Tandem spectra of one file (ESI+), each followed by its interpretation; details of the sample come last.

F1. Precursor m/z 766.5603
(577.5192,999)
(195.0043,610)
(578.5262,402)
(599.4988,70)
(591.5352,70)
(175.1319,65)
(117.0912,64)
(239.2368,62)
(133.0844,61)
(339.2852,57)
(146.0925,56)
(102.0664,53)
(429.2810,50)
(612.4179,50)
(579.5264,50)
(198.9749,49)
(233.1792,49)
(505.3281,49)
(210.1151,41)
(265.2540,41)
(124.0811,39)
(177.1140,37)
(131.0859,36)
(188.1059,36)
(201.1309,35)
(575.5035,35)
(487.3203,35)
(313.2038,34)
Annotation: Composition C40H81NO10P+; not identified further. Likely class: Glycerophospholipids. Elutes at 7.3 min.
Peaks:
  591.5352 C38H71O4+
  578.5262 C33H73NO4P+
  577.5192 C37H69O4+
  265.2540 C18H33O+
  239.2368 C16H31O+
  210.1151 C11H16NO3+
  117.0912 C6H13O2+

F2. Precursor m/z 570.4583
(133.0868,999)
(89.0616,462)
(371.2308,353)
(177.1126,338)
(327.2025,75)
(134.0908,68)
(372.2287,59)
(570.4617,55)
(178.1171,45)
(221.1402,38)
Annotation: Ion C29H64NO9+, likely [M+NH4]+ of C29H60O9; structure open. Elutes at 5.8 min.
Peaks:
  570.4617 C29H64NO9+ precursor
  371.2308 C16H35O9+
  327.2025 C14H31O8+
  177.1126 C8H17O4+
  133.0868 C6H13O3+
Ranked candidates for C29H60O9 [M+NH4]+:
  26% CCCCCCCCCCCC(C)OCCOCCOCCOCCOCCOCCOCCOCCO
  14% CCCCCCCCCCCCCOCCOCCOCCOCCOCCOCCOCCOCCO
  4% CCCCCCCCCCC(CC)OCCOCCOCCOCCOCCOCCOCCOCCO (in silico)
  3% CCCCCCC(CCCCCC)OCCOCCOCCOCCOCCOCCOCCOCCO (in silico)
  53% other

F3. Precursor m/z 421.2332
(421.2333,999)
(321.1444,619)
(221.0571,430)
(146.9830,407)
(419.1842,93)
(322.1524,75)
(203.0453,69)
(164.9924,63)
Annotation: Ion C18H39NaO7P+, likely [M+Na]+ of C18H39O7P; structure open. Likely class: Organic phosphoric acids and derivatives. Elutes at 5.3 min.
Peaks:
  421.2333 C18H39NaO7P+ precursor
  321.1444 C12H27NaO6P+
  203.0453 C6H13NaO4P+
  164.9924 C2H7NaO5P+
  146.9830 C2H5NaO4P+
Ranked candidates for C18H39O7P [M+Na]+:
  17% Tri(butoxyethyl)phosphate, CCCCOCCOP(=O)(OCCOCCCC)OCCOCCCC
  83% other

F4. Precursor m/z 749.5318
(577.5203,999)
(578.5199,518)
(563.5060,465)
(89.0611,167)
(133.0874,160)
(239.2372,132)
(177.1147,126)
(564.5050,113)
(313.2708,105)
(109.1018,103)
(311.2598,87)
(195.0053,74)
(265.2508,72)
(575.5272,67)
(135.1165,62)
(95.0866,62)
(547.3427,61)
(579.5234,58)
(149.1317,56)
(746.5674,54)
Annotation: Ion C40H78O10P+, likely [M+H]+ of C40H77O10P; structure open. Elutes at 5.8 min.
Peaks:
  577.5203 C37H69O4+
  575.5272 C34H71O6+
  563.5060 C36H67O4+
  547.3427 C28H52O8P+
  311.2598 C19H35O3+
  239.2372 C16H31O+
  195.0053 C5H8O6P+
  135.1165 C10H15+
  109.1018 C8H13+
  95.0866 C7H11+

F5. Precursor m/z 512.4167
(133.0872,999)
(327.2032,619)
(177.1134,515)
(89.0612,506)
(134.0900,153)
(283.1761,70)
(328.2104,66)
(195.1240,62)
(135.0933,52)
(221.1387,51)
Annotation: Ion C26H58NO8+, likely [M+NH4]+ of C26H54O8; structure open. Likely class: Organooxygen compounds. Elutes at 5.6 min.
Peaks:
  327.2032 C14H31O8+
  283.1761 C12H27O7+
  221.1387 C10H21O5+
  195.1240 C8H19O5+
  177.1134 C8H17O4+
  133.0872 C6H13O3+
  89.0612 C4H9O2+
Ranked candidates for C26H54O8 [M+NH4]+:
  38% Dodecylheptaglycol, CCCCCCCCCCCCOCCOCCOCCOCCOCCOCCOCCO
  4% CCCCCCCCCCC(C)OCCOCCOCCOCCOCCOCCOCCO (in silico)
  4% CCCCCCCC(CCCC)OCCOCCOCCOCCOCCOCCOCCO
  54% other

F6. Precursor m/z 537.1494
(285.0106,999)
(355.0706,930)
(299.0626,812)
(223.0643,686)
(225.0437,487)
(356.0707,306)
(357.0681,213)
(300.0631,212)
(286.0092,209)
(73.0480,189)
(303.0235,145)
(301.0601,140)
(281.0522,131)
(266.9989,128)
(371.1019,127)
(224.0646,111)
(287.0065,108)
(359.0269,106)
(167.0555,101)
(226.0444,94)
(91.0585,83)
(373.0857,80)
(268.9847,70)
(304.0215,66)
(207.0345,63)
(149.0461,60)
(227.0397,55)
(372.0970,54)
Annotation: No confident match or formula. Elutes at 6.3 min.

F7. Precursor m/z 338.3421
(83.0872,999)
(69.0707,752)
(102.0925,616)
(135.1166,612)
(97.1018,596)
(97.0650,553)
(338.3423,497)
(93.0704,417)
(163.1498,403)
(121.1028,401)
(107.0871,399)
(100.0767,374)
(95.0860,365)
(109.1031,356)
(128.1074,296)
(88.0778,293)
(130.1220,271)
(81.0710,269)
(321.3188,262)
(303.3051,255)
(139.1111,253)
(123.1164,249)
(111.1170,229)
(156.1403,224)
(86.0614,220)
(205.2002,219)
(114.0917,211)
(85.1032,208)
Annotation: [M+H]+ of C22H43NO. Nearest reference: FA 22:1 amide; the fit is partial. Double-bond position and branching are not determined. Elutes at 7.3 min.
Peaks:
  338.3423 C22H44NO+ precursor
  321.3188 C22H41O+ (NH3 lost)
  303.3051 C22H39+ (H2O + NH3 lost)
  163.1498 C12H19+
  156.1403 C9H18NO+
  135.1166 C10H15+
  128.1074 C7H14NO+
  123.1164 C9H15+
  121.1028 C9H13+
  114.0917 C6H12NO+
  111.1170 C8H15+
  107.0871 C8H11+
  100.0767 C5H10NO+
  97.1018 C7H13+
  97.0650 C6H9O+
  95.0860 C7H11+
  93.0704 C7H9+
  86.0614 C4H8NO+
  83.0872 C6H11+
  81.0710 C6H9+
  69.0707 C5H9+

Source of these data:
Organism or sample type: Escherichia coli
Acquired on: impact HD
Study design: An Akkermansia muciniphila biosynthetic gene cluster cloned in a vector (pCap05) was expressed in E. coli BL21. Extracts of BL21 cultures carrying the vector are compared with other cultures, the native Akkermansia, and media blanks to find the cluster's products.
Strain: BL21
Extract: methanol-water (4:1)
Genotype: carries pCap05 vector with Akkermansia BGC
Project: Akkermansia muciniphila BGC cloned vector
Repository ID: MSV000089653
